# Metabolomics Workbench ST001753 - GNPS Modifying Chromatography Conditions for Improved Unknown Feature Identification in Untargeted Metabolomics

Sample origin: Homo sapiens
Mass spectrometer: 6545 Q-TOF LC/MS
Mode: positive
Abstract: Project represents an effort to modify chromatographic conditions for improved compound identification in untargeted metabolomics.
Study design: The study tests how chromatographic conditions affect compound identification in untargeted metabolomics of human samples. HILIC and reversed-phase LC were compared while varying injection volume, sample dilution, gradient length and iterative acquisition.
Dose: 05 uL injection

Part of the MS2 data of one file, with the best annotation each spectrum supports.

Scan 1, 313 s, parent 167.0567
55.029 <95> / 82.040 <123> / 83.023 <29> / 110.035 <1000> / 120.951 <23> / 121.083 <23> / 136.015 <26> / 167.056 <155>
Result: [M+H]+, C6H6N4O2, Cn1c(=O)[nH]c2nc[nH]c2c1=O, 1-Methylxanthine [level 2]. Compound class: Imidazopyrimidines.
Annotated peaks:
  55.029 C2H3N2+
  82.040 C3H4N3+ (C3H3NO2 lost)
  110.035 C4H4N3O+ (C2H3NO lost)
  167.056 precursor

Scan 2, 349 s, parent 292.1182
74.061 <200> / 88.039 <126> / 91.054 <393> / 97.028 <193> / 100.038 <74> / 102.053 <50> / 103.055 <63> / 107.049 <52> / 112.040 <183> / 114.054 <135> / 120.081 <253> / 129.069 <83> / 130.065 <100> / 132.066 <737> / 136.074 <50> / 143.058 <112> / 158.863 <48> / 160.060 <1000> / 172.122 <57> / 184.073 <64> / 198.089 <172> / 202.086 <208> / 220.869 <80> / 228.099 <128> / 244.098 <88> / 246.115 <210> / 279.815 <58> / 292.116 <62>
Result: Ion C15H18NO5+; neutral C15H17NO5, RDBE 8; structure open.
Annotated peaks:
  74.061 C3H8NO+
  88.039 C3H6NO2+
  91.054 C7H7+
  97.028 C5H5O2+
  100.038 C4H6NO2+
  107.049 C7H7O+
  112.040 C5H6NO2+
  114.054 C5H8NO2+
  120.081 C8H10N+
  129.069 C10H9+
  130.065 C9H8N+
  132.066 C5H10NO3+
  160.060 C6H10NO4+
  198.089 C10H14O4+•
  202.086 C12H12NO2+ (C3H6O3 lost)
  228.099 C11H16O5+•
  292.116 precursor

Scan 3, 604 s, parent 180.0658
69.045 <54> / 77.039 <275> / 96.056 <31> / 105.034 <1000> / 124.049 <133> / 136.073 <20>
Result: Composition C9H10NO3+; not identified further. Class: Benzene and substituted derivatives.
Annotated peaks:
  77.039 C6H5+
  105.034 C7H5O+ (C2H5NO2 lost)

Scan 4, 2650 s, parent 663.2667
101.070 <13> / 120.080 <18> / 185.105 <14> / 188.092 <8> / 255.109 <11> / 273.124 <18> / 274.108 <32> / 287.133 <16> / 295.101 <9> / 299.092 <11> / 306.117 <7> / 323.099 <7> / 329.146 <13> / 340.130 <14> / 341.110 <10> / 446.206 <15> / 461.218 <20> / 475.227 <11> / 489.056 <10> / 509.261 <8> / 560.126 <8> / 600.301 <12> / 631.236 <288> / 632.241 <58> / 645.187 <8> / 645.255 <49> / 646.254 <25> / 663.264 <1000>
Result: Best formula C34H41ClF2N2O7 as [M+H]+; not identified further.
Annotated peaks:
  101.070 C4H9N2O+
  120.080 C8H10N+
  340.130 C17H23ClNO4+
  446.206 C26H31ClF2NO+
  631.236 C33H38ClF2N2O6+ (CH4O lost)
  645.255 C34H40ClF2N2O6+ (H2O lost)
  663.264 precursor

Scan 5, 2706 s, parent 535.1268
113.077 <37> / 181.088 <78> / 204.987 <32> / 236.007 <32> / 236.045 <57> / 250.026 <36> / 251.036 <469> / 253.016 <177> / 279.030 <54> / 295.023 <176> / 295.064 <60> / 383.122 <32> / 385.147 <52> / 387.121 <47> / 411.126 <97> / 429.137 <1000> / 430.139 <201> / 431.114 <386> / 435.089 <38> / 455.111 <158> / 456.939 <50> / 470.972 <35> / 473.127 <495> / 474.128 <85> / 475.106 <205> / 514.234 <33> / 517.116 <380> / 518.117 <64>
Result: Best formula C19H19FN10O6S as [M+H]+; not identified further.
Annotated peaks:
  385.147 C15H17N10O3+
  455.111 C18H17N9O4S+•
  473.127 C18H18FN10O3S+ (CH2O3 lost)
  475.106 C17H16FN10O4S+ (C2H4O2 lost)
  517.116 C19H18FN10O5S+ (H2O lost)
